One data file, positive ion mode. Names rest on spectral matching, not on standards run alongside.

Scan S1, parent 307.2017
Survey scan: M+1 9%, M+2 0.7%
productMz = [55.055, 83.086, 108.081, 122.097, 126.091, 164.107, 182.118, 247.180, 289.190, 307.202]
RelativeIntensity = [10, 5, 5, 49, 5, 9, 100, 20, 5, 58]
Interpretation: Ion formula probably C17H27N2O3+. tR 200 s.
Fragment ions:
- 55.055: C4H7+
- 83.086: C6H11+
- 108.081: C7H10N+
- 122.097: C8H12N+
- 126.091: C7H12NO+
- 164.107: C10H14NO+
- 182.118: C10H16NO2+
- 247.180: C15H23N2O+
- 289.190: C17H25N2O2+
- 307.202: precursor

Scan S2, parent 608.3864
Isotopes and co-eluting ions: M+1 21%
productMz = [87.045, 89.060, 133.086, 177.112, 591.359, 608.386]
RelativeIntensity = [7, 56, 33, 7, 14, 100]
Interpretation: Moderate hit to HO-PEG13-OH, OCCOCCOCCOCCOCCOCCOCCOCCOCCOCCOCCOCCOCCO; C26H54O14 as [M+NH4]+. The formula is firmer than the structure. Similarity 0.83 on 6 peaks. tR 196 s.
Fragment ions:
- 87.045: C4H7O2+
- 89.060: C4H9O2+
- 133.086: C6H13O3+
- 177.112: C8H17O4+
- 608.386: precursor

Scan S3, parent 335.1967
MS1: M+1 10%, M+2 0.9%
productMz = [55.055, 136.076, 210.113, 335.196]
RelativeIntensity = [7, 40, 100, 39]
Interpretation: Ion formula probably C18H27N2O4+. tR 197 s.
Fragment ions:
- 55.055: C4H7+
- 136.076: C8H10NO+
- 210.113: C11H16NO3+
- 335.196: precursor

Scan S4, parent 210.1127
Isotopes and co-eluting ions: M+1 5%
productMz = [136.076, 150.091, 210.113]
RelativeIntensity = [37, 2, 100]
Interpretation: Composition C11H16NO3+; not identified further. tR 200 s.
Fragment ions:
- 136.076: C8H10NO+
- 150.091: C9H12NO+
- 210.113: precursor

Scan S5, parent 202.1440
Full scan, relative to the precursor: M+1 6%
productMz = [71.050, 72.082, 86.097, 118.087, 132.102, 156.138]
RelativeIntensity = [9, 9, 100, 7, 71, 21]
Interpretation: C10H20NO3+; most likely C10H19NO3 as [M+H]+. No structure assigned. Likely class: Carboxylic acids and derivatives. tR 203 s.
Fragment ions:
- 71.050: C4H7O+
- 72.082: C4H10N+
- 86.097: C5H12N+
- 118.087: C5H12NO2+
- 132.102: C6H14NO2+
- 156.138: C9H18NO+

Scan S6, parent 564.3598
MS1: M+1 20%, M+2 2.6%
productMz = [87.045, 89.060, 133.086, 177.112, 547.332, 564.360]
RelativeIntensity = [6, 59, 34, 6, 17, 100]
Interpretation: Level 2: dodecaethylene glycol | C24H50O13 | [M+NH4]+ | OCCOCCOCCOCCOCCOCCOCCOCCOCCOCCOCCOCCO. Compound class: Organooxygen compounds. tR 196 s.
Fragment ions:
- 87.045: C4H7O2+
- 89.060: C4H9O2+ (*CCOCCO)
- 133.086: C6H13O3+ (*CCOCCOCCO)
- 177.112: C8H17O4+ (*CCOCCOCCOCCO)
- 547.332: C24H51O13+
- 564.360: precursor

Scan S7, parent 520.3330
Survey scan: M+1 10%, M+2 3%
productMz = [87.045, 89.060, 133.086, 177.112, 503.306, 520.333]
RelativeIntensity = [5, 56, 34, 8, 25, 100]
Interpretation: undecaethylene glycol, C22H46O12, [M+NH4]+, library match (level 2). SMILES OCCOCCOCCOCCOCCOCCOCCOCCOCCOCCOCCO. Class: Organic oxygen compounds / Organooxygen compounds. tR 200 s.
Fragment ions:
- 87.045: C4H7O2+
- 89.060: C4H9O2+ (*CCOCCO)
- 133.086: C6H13O3+ (*CCOCCOCCO)
- 177.112: C8H17O4+ (*CCOCCOCCOCCO)
- 503.306: C22H47O12+
- 520.333: precursor

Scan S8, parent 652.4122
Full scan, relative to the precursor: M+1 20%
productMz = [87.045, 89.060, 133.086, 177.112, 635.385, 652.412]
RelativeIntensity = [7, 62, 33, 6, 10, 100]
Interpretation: [M+NH4]+ of C28H58O15. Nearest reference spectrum HO-PEG14-OH, C(COCCOCCOCCO)OCCOCCOCCOCCOCCOCCOCCOCCOCCOCCO; the fit is partial, so an isomer is as likely. tR 202 s.
Fragment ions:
- 87.045: C4H7O2+
- 89.060: C4H9O2+
- 133.086: C6H13O3+
- 177.112: C8H17O4+
- 635.385: C28H59O15+
- 652.412: precursor

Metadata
Organism or sample type: Homo sapiens
MS platform: Thermo Q Exactive HF hybrid Orbitrap
Preparation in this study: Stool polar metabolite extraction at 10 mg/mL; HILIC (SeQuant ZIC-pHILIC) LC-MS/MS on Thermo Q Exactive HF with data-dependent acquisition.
Clinical group: peanut allergic
Material: feces
Sample: allergic infant: Allergic 8 yrs; chromatography: HILIC; SeQuant ZIC-pHILIC (150 x 2.1 mm,5um)
Dataset: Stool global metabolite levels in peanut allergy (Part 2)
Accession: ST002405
